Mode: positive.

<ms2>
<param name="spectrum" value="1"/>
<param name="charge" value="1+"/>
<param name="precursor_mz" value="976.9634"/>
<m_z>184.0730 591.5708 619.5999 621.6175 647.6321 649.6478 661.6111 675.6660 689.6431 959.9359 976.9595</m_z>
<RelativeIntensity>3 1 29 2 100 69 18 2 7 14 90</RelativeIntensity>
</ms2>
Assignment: Best ion formula, uncertain: C63H126NO5+. RT = 12.4 min.
Peaks:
- 619.5999: C41H79O3+
- 647.6321: C43H83O3+
- 649.6478: C43H85O3+
- 959.9359: C63H123O5+
- 976.9595: precursor

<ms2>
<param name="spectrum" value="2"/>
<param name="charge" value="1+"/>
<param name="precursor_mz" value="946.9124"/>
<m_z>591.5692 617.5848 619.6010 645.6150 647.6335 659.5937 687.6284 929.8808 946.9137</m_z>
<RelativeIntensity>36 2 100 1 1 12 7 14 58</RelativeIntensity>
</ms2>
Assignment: Likely formula C61H116O5 ([M+NH4]+, ion C61H120NO5+). Likely class: Glycerolipids. Confidence 1.00. RT = 11.6 min.
Peaks:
- 591.5692: C39H75O3+
- 619.6010: C41H79O3+
- 946.9137: precursor

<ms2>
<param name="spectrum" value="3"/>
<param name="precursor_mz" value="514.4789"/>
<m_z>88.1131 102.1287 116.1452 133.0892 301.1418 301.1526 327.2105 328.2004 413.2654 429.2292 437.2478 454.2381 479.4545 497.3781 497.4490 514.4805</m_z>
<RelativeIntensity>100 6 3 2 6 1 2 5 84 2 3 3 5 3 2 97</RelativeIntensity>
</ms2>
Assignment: Not annotated. RT = 15.6 min

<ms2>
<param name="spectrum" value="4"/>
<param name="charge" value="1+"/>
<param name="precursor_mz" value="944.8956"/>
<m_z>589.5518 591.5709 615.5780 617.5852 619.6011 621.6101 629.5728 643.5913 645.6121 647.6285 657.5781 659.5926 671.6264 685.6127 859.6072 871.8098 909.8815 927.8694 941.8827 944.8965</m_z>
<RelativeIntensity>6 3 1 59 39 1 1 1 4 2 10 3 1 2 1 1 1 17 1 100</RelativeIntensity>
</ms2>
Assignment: Likely formula C61H114O5 ([M+NH4]+, ion C61H118NO5+). Confidence 0.98. RT = 11.5 min.
Peaks:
- 591.5709: C39H75O3+
- 617.5852: C41H77O3+
- 619.6011: C41H79O3+
- 927.8694: C61H115O5+
- 944.8965: precursor

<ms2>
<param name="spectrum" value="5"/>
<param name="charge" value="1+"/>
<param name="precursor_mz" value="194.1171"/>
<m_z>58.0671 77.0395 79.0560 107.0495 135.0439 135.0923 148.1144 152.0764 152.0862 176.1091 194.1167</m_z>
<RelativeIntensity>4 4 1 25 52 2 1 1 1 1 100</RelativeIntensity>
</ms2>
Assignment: Composition C11H16NO2+; not identified further. Confidence 1.00. RT = 17.8 min.
Peaks:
- 77.0395: C6H5+
- 107.0495: C7H7O+
- 135.0439: C8H7O2+
- 194.1167: precursor

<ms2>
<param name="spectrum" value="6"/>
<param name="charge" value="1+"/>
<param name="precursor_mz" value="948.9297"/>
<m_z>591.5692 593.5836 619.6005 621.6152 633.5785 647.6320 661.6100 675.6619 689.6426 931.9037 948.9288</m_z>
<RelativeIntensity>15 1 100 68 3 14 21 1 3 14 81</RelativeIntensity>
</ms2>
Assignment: Best ion formula, uncertain: C61H122NO5+. RT = 12.0 min.
Peaks:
- 591.5692: C39H75O3+
- 619.6005: C41H79O3+
- 621.6152: C41H81O3+
- 647.6320: C43H83O3+
- 931.9037: C61H119O5+
- 948.9288: precursor

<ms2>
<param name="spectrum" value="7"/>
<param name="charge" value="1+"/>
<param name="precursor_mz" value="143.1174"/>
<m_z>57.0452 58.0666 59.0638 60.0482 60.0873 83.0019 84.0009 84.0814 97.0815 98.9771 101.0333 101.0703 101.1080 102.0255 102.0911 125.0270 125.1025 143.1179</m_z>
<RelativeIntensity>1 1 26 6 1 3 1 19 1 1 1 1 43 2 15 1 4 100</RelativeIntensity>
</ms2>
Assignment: Composition C7H15N2O+; not identified further. Confidence 0.97. RT = 18.2 min.
Peaks:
- 84.0814: C5H10N+
- 101.1080: C5H13N2+
- 102.0911: C5H12NO+
- 143.1179: precursor

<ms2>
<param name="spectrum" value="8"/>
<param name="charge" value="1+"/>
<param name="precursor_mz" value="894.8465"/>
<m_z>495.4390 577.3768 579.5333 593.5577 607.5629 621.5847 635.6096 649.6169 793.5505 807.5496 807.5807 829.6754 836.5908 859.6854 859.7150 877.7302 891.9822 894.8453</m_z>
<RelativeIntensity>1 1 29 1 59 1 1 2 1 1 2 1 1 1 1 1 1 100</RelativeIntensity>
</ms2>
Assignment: Level 3: TG 53:0 | C56H108O6 | [M+NH4]+. RT = 11.1 min.
Peaks:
- 579.5333: C37H71O4+
- 607.5629: C39H75O4+
- 894.8453: precursor

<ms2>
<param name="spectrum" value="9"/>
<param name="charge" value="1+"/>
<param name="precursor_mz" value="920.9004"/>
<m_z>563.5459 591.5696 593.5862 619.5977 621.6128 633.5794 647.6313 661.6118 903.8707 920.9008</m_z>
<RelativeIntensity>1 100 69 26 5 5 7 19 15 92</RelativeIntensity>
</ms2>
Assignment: Likely formula C59H114O5 ([M+NH4]+, ion C59H118NO5+). Confidence 0.97. RT = 11.7 min.
Peaks:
- 591.5696: C39H75O3+
- 593.5862: C39H77O3+
- 647.6313: C43H83O3+
- 903.8707: C59H115O5+
- 920.9008: precursor

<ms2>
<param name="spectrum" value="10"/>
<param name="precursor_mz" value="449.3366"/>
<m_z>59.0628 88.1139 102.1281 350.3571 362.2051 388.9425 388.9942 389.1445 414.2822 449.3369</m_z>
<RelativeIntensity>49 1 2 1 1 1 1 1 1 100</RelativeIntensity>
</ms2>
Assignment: Not annotated. RT = 11.5 min

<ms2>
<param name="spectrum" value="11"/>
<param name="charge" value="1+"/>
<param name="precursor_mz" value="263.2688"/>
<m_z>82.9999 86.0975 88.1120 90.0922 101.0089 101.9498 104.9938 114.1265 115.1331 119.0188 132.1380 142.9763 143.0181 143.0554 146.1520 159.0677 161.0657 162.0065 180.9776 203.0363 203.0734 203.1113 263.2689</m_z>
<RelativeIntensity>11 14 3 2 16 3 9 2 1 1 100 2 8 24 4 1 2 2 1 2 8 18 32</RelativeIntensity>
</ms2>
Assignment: Composition C14H35N2O2+; not identified further. Likely class: Organonitrogen compounds. This ion alone may not settle the call. Confidence 0.92. RT = 17.8 min.
Peaks:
- 132.1380: C7H18NO+
- 263.2689: precursor

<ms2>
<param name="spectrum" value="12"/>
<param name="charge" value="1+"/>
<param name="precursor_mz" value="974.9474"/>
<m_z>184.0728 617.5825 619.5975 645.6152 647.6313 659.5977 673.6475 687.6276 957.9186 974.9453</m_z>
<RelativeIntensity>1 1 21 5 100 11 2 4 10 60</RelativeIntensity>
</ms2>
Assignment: Best ion formula, uncertain: C63H124NO5+. RT = 12.0 min.
Peaks:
- 645.6152: C43H81O3+
- 647.6313: C43H83O3+
- 957.9186: C63H121O5+
- 974.9453: precursor

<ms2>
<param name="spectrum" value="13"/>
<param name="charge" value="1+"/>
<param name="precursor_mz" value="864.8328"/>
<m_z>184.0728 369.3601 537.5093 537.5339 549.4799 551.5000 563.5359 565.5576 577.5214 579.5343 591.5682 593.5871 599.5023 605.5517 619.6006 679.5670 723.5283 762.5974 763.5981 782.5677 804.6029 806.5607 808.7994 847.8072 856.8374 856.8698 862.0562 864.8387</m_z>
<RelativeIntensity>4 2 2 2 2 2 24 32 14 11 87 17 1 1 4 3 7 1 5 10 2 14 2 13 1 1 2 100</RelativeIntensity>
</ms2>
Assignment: Best ion formula, uncertain: C55H110NO5+. RT = 11.2 min.
Peaks:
- 565.5576: C37H73O3+
- 579.5343: C37H71O4+
- 591.5682: C39H75O3+
- 593.5871: C39H77O3+
- 619.6006: C41H79O3+
- 847.8072: C55H107O5+
- 864.8387: precursor

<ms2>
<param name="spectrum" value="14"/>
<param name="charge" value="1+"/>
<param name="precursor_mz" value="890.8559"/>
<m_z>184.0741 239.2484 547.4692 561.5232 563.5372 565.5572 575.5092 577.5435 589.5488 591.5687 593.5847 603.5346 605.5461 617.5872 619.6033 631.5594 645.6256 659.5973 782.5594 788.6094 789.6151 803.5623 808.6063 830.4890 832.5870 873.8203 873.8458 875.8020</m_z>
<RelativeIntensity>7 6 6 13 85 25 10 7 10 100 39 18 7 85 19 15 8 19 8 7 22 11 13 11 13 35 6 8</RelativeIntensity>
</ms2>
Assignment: Best ion formula, uncertain: C57H112NO5+. RT = 11.2 min.
Peaks:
- 561.5232: C37H69O3+
- 563.5372: C37H71O3+
- 565.5572: C37H73O3+
- 591.5687: C39H75O3+
- 593.5847: C39H77O3+
- 617.5872: C41H77O3+
- 619.6033: C41H79O3+

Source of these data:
Source: Mus musculus
Study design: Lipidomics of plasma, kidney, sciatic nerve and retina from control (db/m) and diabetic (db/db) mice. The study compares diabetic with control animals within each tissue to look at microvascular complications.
Genotype: db/db
Material: retina
Health: diabetic
Enos background: +/+
Title: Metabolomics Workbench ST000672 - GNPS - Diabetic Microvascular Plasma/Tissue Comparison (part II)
